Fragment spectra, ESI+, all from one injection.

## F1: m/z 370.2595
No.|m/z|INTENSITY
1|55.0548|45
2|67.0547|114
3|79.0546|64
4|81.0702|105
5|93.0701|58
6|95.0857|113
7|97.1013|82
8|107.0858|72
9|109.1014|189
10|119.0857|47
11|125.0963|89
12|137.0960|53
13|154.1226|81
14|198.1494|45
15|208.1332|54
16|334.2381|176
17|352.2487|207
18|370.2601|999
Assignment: Ion formula C20H36NO5+; adduct and structure open. (p = 0.99). tR 4.8 min.
Assigned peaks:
- m/z 55.0548 C4H7+
- m/z 67.0547 C5H7+
- m/z 79.0546 C6H7+
- m/z 81.0702 C6H9+
- m/z 93.0701 C7H9+
- m/z 95.0857 C7H11+
- m/z 97.1013 C7H13+
- m/z 107.0858 C8H11+
- m/z 109.1014 C8H13+
- m/z 119.0857 C9H11+
- m/z 137.0960 C9H13O+
- m/z 154.1226 C9H16NO+
- m/z 198.1494 C11H20NO2+
- m/z 208.1332 C12H18NO2+
- m/z 334.2381 C20H32NO3+
- m/z 352.2487 C20H34NO4+
- m/z 370.2601 precursor

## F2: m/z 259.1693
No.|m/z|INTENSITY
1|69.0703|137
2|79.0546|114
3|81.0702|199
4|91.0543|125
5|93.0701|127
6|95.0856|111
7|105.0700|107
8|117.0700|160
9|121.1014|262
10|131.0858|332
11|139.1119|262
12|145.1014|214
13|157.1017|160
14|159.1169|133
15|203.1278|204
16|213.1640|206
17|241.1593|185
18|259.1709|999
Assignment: Ion formula C17H23O2+; adduct and structure open. (p = 1.00). tR 4.8 min.
Assigned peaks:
- m/z 69.0703 C5H9+
- m/z 79.0546 C6H7+
- m/z 81.0702 C6H9+
- m/z 91.0543 C7H7+
- m/z 93.0701 C7H9+
- m/z 95.0856 C7H11+
- m/z 105.0700 C8H9+
- m/z 117.0700 C9H9+
- m/z 131.0858 C10H11+
- m/z 139.1119 C9H15O+
- m/z 145.1014 C11H13+
- m/z 157.1017 C12H13+
- m/z 159.1169 C12H15+
- m/z 213.1640 C16H21+
- m/z 241.1593 C17H21O+
- m/z 259.1709 precursor

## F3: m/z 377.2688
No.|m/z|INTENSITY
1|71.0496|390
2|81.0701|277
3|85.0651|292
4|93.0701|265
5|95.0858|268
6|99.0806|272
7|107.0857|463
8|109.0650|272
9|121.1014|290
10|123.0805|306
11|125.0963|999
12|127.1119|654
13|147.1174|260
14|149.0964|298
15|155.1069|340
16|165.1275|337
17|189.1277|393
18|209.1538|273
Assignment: The ion is best explained as C23H37O4+. tR 4.8 min.
Assigned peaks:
- m/z 71.0496 C4H7O+
- m/z 81.0701 C6H9+
- m/z 85.0651 C5H9O+
- m/z 93.0701 C7H9+
- m/z 95.0858 C7H11+
- m/z 99.0806 C6H11O+
- m/z 107.0857 C8H11+
- m/z 109.0650 C7H9O+
- m/z 123.0805 C8H11O+
- m/z 127.1119 C8H15O+
- m/z 147.1174 C11H15+
- m/z 149.0964 C10H13O+
- m/z 155.1069 C9H15O2+
- m/z 165.1275 C11H17O+
- m/z 189.1277 C13H17O+
- m/z 209.1538 C13H21O2+

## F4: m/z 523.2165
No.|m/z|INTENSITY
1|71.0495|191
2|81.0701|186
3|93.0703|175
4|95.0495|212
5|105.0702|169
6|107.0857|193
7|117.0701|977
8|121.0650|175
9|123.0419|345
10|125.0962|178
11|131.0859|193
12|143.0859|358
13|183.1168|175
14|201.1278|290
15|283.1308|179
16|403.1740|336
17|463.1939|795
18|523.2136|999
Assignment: C24H36NaO11+; most likely C24H36O11 as [M+Na]+. No structure assigned. (p = 0.96). tR 4.7 min.
Assigned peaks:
- m/z 71.0495 C4H7O+
- m/z 81.0701 C6H9+
- m/z 93.0703 C7H9+
- m/z 95.0495 C6H7O+
- m/z 105.0702 C8H9+
- m/z 107.0857 C8H11+
- m/z 117.0701 C9H9+
- m/z 121.0650 C8H9O+
- m/z 123.0419 C5H8NaO2+
- m/z 131.0859 C10H11+
- m/z 143.0859 C11H11+
- m/z 183.1168 C14H15+
- m/z 201.1278 C14H17O+
- m/z 283.1308 C16H20NaO3+
- m/z 403.1740 C20H28NaO7+
- m/z 463.1939 C22H32NaO9+
- m/z 523.2136 precursor

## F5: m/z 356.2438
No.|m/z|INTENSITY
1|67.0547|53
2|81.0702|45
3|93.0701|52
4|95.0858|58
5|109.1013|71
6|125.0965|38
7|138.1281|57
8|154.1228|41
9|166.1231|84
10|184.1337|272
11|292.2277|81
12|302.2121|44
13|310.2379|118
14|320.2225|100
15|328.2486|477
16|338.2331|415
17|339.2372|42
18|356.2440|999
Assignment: Ion formula C19H34NO5+; adduct and structure open. (p = 0.98). tR 4.7 min.
Assigned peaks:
- m/z 67.0547 C5H7+
- m/z 81.0702 C6H9+
- m/z 93.0701 C7H9+
- m/z 95.0858 C7H11+
- m/z 109.1013 C8H13+
- m/z 138.1281 C9H16N+
- m/z 154.1228 C9H16NO+
- m/z 166.1231 C10H16NO+
- m/z 184.1337 C10H18NO2+
- m/z 292.2277 C18H30NO2+
- m/z 302.2121 C19H28NO2+
- m/z 310.2379 C18H32NO3+
- m/z 320.2225 C19H30NO3+
- m/z 328.2486 C18H34NO4+
- m/z 338.2331 C19H32NO4+
- m/z 356.2440 precursor

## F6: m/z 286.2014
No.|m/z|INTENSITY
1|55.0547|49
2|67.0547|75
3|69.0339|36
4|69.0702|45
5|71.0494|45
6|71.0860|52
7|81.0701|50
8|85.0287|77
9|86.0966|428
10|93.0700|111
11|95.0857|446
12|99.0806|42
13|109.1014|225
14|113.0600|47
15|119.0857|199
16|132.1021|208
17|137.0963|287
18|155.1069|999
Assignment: Ion formula C15H28NO4+; adduct and structure open. Likely class: Carboxylic acids and derivatives. (p = 1.00). tR 4.8 min.
Assigned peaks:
- m/z 55.0547 C4H7+
- m/z 67.0547 C5H7+
- m/z 69.0702 C5H9+
- m/z 71.0494 C4H7O+
- m/z 71.0860 C5H11+
- m/z 81.0701 C6H9+
- m/z 85.0287 C4H5O2+
- m/z 86.0966 C5H12N+
- m/z 93.0700 C7H9+
- m/z 95.0857 C7H11+
- m/z 99.0806 C6H11O+
- m/z 109.1014 C8H13+
- m/z 113.0600 C6H9O2+
- m/z 119.0857 C9H11+
- m/z 132.1021 C6H14NO2+
- m/z 137.0963 C9H13O+
- m/z 155.1069 C9H15O2+

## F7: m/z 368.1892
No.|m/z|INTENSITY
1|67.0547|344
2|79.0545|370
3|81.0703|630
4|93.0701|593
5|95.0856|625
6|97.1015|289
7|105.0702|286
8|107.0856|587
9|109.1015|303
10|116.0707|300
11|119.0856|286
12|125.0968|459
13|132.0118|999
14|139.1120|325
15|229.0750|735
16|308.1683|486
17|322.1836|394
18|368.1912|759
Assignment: Ion formula C19H30NO4S+; adduct and structure open. (p = 0.96). tR 4.7 min.
Assigned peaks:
- m/z 67.0547 C5H7+
- m/z 79.0545 C6H7+
- m/z 81.0703 C6H9+
- m/z 93.0701 C7H9+
- m/z 95.0856 C7H11+
- m/z 97.1015 C7H13+
- m/z 105.0702 C8H9+
- m/z 107.0856 C8H11+
- m/z 109.1015 C8H13+
- m/z 116.0707 C5H10NO2+
- m/z 119.0856 C9H11+
- m/z 132.0118 C4H6NO2S+
- m/z 139.1120 C9H15O+
- m/z 308.1683 C17H26NO2S+
- m/z 322.1836 C18H28NO2S+
- m/z 368.1912 precursor

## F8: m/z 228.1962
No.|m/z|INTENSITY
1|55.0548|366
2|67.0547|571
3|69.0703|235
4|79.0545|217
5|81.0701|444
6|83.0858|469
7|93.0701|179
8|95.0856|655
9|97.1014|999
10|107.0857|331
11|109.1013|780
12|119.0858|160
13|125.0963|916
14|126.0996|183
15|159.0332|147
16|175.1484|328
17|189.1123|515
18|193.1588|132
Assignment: C13H26NO2+; most likely C13H22O2 as [M+NH4]+. No structure assigned. (p = 0.84). tR 4.7 min.
Assigned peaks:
- m/z 55.0548 C4H7+
- m/z 67.0547 C5H7+
- m/z 69.0703 C5H9+
- m/z 79.0545 C6H7+
- m/z 81.0701 C6H9+
- m/z 83.0858 C6H11+
- m/z 93.0701 C7H9+
- m/z 95.0856 C7H11+
- m/z 97.1014 C7H13+
- m/z 107.0857 C8H11+
- m/z 109.1013 C8H13+
- m/z 119.0858 C9H11+
- m/z 175.1484 C13H19+
- m/z 193.1588 C13H21O+

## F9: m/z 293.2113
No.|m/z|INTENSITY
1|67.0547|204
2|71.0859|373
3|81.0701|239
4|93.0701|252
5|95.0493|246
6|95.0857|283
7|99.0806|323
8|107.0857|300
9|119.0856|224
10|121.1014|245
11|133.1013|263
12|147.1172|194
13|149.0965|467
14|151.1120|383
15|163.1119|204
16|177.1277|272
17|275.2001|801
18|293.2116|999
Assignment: Ion formula C18H29O3+; adduct and structure open. Likely class: Fatty Acyls. (p = 1.00). tR 4.8 min.
Assigned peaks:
- m/z 67.0547 C5H7+
- m/z 71.0859 C5H11+
- m/z 81.0701 C6H9+
- m/z 93.0701 C7H9+
- m/z 95.0493 C6H7O+
- m/z 95.0857 C7H11+
- m/z 99.0806 C6H11O+
- m/z 107.0857 C8H11+
- m/z 119.0856 C9H11+
- m/z 147.1172 C11H15+
- m/z 149.0965 C10H13O+
- m/z 151.1120 C10H15O+
- m/z 163.1119 C11H15O+
- m/z 177.1277 C12H17O+
- m/z 275.2001 C18H27O2+
- m/z 293.2116 precursor

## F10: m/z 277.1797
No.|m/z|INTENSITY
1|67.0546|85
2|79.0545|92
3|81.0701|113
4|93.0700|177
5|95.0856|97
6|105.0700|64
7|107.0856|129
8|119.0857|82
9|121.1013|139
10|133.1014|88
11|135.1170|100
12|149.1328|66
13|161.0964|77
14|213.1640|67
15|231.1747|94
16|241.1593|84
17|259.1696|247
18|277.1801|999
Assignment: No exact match. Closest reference: FA 18:2;O3 ([M+H-2H2O]+ 293.2111), shifted by -16.0313 (-CH4). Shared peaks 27, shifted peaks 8. Ion formula C17H25O3+. The link is tentative. tR 4.8 min.
Assigned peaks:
- m/z 67.0546 C5H7+
- m/z 79.0545 C6H7+
- m/z 81.0701 C6H9+
- m/z 93.0700 C7H9+
- m/z 95.0856 C7H11+
- m/z 105.0700 C8H9+
- m/z 107.0856 C8H11+
- m/z 119.0857 C9H11+
- m/z 135.1170 C10H15+
- m/z 149.1328 C11H17+
- m/z 213.1640 C16H21+
- m/z 231.1747 C16H23O+
- m/z 241.1593 C17H21O+
- m/z 259.1696 C17H23O2+
- m/z 277.1801 precursor

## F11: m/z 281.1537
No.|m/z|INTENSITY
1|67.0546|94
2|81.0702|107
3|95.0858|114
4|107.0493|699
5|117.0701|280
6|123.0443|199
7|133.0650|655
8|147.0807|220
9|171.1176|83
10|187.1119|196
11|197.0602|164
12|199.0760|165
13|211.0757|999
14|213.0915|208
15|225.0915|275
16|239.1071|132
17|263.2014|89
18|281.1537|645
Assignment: Tentative composition C19H21O2+. (p = 0.85). tR 4.8 min.
Assigned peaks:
- m/z 67.0546 C5H7+
- m/z 81.0702 C6H9+
- m/z 95.0858 C7H11+
- m/z 107.0493 C7H7O+
- m/z 117.0701 C9H9+
- m/z 123.0443 C7H7O2+
- m/z 133.0650 C9H9O+
- m/z 147.0807 C10H11O+
- m/z 171.1176 C13H15+
- m/z 187.1119 C13H15O+
- m/z 197.0602 C13H9O2+
- m/z 199.0760 C13H11O2+
- m/z 211.0757 C14H11O2+
- m/z 213.0915 C14H13O2+
- m/z 225.0915 C15H13O2+
- m/z 239.1071 C16H15O2+
- m/z 281.1537 precursor

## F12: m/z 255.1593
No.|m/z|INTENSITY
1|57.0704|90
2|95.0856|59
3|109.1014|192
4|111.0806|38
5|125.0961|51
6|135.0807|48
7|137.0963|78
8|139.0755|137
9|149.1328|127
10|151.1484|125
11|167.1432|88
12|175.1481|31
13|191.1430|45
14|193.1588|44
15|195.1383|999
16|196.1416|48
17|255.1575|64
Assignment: Ion formula C14H23O4+; adduct and structure open. (p = 0.99). tR 4.8 min.
Assigned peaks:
- m/z 57.0704 C4H9+
- m/z 95.0856 C7H11+
- m/z 109.1014 C8H13+
- m/z 135.0807 C9H11O+
- m/z 137.0963 C9H13O+
- m/z 139.0755 C8H11O2+
- m/z 149.1328 C11H17+
- m/z 151.1484 C11H19+
- m/z 167.1432 C11H19O+
- m/z 191.1430 C13H19O+
- m/z 193.1588 C13H21O+
- m/z 195.1383 C12H19O2+
- m/z 255.1575 precursor

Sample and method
Sample origin: Homo sapiens
Acquired on: Q Exactive
This injection: method: C18 RP-UHPLC Q Exactive positive; extract: 90% methanol; material: feces; swab type: S3
Study: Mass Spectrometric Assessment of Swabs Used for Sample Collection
